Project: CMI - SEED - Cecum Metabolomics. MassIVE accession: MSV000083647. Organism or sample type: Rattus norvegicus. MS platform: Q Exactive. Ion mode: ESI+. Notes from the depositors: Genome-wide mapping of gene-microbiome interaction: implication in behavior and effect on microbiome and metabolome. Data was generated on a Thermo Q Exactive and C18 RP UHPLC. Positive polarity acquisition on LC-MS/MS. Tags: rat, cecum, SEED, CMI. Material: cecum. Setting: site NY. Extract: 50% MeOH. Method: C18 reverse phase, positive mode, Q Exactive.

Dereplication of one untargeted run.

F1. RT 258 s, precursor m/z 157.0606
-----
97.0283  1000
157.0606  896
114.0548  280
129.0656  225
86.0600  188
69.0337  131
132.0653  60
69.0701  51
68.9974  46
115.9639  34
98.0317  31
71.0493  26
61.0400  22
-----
The ion is C6H9N2O3+. Likely class: Diazines. May be an in-source fragment.

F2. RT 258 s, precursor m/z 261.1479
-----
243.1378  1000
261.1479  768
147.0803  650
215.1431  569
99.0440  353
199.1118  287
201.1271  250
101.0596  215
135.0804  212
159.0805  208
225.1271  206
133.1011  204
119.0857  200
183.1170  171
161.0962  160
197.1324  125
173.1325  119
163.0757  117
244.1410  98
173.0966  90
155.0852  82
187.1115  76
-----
Ion C16H21O3+, likely [M+H]+ of C16H20O3; structure open.
Chance of each structure: 7% CC(O)C=CC1C=CC(=O)C1=CCCCCCC(=O)O as [M+H-H2O]+ | 5% CC=CCC1C=CC(=O)C1=CCC1CCCC(=O)O1 as [M+H]+ | 88% not listed

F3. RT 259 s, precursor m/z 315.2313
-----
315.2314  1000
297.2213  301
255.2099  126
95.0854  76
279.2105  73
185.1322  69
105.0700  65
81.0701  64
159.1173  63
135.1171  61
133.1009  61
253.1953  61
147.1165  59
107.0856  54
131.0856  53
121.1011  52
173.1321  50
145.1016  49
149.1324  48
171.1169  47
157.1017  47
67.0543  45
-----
The ion is C21H31O2+.
Chance of each structure: 41% Tetrahydrocorticosterone, CC12CC(O)C3C(CCC4CC(O)CCC43C)C1CCC2C(=O)CO as [M+H-2H2O]+ | 19% Tetrahydrodeoxycortisol, CC12CCC(O)CC1CCC1C2CCC2(C)C1CCC2(O)C(=O)CO as [M+H-2H2O]+ | 8% CC(=O)C12OC1CC1C3CCC4CC(O)CCC4(C)C3CCC12C as [M+H-H2O]+ | 4% 17alpha-hydroxypregnenolone, CC(=O)C1(O)CCC2C3CC=C4CC(O)CCC4(C)C3CCC21C as [M+H-H2O]+ | 3% CC12CCCCC1CCC1C2CCC2(C=O)C(C(=O)CO)CCC12 as [M+H-H2O]+ | 25% not listed

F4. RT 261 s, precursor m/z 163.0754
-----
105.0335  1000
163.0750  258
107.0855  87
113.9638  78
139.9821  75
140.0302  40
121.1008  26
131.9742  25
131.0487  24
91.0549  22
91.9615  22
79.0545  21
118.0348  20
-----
The ion is C10H11O2+.
Chance of each structure: 4% 3-hydroxypropyl benzoate, O=C(OCCCO)c1ccccc1 as [M+H-H2O]+ | 4% Benzoylacetone, CC(=O)CC(=O)c1ccccc1 as [M+H]+ | 4% Allyl benzoate, C=CCOC(=O)c1ccccc1 as [M+H]+ | 88% not listed

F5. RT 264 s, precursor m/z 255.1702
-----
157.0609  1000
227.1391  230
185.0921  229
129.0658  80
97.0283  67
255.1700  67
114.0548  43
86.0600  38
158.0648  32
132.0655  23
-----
Ion C13H23N2O3+, likely [M+H]+ of C13H22N2O3; structure open. Likely class: Diazines.
Chance of each structure for C13H22N2O3 [M+H]+: 13% 1,5-diethyl-5-pentan-2-yl-1,3-diazinane-2,4,6-trione, CCCC(C)C1(CC)C(=O)NC(=O)N(CC)C1=O | 4% 5,5-diethyl-1-pentan-3-yl-1,3-diazinane-2,4,6-trione, CCC(CC)N1C(=O)NC(=O)C(CC)(CC)C1=O | 83% not listed

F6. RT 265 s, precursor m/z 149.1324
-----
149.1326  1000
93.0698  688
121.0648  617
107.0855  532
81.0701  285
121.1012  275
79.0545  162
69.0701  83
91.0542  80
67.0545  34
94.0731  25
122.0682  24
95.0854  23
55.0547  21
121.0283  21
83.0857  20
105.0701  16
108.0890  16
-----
The ion is C11H17+.

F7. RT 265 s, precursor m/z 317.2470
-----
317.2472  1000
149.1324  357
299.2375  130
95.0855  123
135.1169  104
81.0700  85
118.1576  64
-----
The ion is C21H33O2+.
Chance of each structure for C21H32O2 [M+H]+: 16% 3-Ethynyl-5alpha-androstane-3beta,17beta-diol, C#CC1(O)CCC2(C)C(CCC3C4CCC(O)C4(C)CCC32)C1 | 5% CC12CCCC1C1CCC3C=C(CC(=O)O)CCC3(C)C1CC2 | 79% not listed

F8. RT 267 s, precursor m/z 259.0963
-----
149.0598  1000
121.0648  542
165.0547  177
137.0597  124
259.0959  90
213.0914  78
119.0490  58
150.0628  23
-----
O-Desmethylangolensin, CC(C(=O)c1ccc(O)cc1O)c1ccc(O)cc1; C15H14O4, [M+H]+. No standard was run. Likely class: Stilbenes.
Chance of each structure for C15H14O4 [M+H]+: 97% O-Desmethylangolensin, CC(C(=O)c1ccc(O)cc1O)c1ccc(O)cc1 | 3% not listed

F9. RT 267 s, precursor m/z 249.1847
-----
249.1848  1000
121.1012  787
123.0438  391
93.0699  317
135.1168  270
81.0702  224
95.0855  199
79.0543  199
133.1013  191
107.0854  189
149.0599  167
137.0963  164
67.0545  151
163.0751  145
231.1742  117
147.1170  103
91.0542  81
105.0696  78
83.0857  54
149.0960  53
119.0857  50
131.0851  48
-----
The ion is C16H25O2+.

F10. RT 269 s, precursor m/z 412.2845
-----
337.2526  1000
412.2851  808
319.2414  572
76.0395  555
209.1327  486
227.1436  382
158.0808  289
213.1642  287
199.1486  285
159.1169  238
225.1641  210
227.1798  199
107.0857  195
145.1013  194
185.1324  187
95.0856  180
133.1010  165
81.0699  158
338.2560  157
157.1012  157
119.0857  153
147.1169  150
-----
The ion is C26H38NO3+. Likely class: Steroids and steroid derivatives.

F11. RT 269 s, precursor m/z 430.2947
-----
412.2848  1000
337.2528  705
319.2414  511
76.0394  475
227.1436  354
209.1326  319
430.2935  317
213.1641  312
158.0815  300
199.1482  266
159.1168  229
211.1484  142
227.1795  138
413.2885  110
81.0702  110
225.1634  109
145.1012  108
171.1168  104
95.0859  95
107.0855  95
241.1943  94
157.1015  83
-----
Neutral formula C26H43NO6 ([M+H-2H2O]+); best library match glycocholic acid, SMILES CC(CCC(=O)NCC(=O)O)C1CCC2C3C(O)CC4CC(O)CCC4(C)C3CC(O)C12C. A positional isomer or stereoisomer could give the same spectrum. (Steroids and steroid derivatives)

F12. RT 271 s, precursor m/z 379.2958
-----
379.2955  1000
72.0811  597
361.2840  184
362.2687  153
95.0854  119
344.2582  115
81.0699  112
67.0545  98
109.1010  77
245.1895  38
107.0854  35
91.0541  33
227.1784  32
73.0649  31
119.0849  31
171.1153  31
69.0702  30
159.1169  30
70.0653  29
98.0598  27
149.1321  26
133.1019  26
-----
Ion C22H39N2O3+, likely [M+H]+ of C22H38N2O3; structure open.

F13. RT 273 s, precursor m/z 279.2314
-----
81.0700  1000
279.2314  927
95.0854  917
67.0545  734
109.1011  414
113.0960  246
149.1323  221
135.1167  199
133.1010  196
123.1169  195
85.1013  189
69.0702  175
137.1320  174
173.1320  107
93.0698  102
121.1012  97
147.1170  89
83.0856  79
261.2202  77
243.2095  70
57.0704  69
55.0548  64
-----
The ion is C18H31O2+. Likely class: Fatty Acyls.

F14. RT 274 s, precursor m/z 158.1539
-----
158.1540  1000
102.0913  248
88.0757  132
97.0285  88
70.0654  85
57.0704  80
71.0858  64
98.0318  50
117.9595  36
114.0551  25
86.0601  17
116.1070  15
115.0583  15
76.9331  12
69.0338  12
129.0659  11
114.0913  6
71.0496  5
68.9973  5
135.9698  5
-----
Ion C9H20NO+, likely [M+H]+ of C9H19NO; structure open.

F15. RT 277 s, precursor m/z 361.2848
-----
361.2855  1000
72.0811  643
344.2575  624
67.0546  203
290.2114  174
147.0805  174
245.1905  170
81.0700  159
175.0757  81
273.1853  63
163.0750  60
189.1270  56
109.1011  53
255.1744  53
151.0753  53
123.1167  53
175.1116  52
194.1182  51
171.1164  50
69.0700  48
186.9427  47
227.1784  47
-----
The ion is C22H37N2O2+.

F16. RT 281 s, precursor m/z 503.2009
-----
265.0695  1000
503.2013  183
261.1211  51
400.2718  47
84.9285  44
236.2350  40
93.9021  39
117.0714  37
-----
Not annotated.

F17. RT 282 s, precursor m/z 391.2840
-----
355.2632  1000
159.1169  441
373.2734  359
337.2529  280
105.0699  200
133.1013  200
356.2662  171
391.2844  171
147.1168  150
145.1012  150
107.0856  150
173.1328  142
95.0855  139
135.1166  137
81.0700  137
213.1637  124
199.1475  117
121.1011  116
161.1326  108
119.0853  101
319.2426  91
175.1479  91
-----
Ion C24H39O4+, likely [M+H]+ of C24H38O4; structure open. Likely class: Steroids and steroid derivatives.
Chance of each structure for C24H38O4 [M+H]+: 9% CC(CCC(=O)O)C1CCC2C3CC(=O)C4CC(O)CCC4(C)C3CCC12C | 5% 3beta,7beta-Dihydroxychol-5-en-24-oic Acid, CC(CCC(=O)O)C1CCC2C3C(O)C=C4CC(O)CCC4(C)C3CCC12C | 86% not listed

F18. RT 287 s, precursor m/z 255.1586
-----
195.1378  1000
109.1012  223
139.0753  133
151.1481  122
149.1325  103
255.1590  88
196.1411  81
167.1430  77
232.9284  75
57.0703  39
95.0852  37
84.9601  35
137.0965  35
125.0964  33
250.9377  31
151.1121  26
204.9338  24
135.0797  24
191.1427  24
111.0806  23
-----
Ion C14H23O4+, likely [M+H]+ of C14H22O4; structure open.

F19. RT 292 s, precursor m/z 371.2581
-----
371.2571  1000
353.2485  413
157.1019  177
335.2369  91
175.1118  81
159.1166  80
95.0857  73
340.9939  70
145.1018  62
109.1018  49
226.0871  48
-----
The ion is C24H35O3+. Likely class: Steroids and steroid derivatives.

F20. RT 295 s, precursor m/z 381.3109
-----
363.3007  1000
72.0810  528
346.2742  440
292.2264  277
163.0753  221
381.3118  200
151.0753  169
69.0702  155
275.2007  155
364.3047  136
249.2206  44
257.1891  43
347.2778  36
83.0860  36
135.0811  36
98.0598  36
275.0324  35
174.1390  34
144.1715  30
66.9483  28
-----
Ion C22H41N2O3+, likely [M+H]+ of C22H40N2O3; structure open.
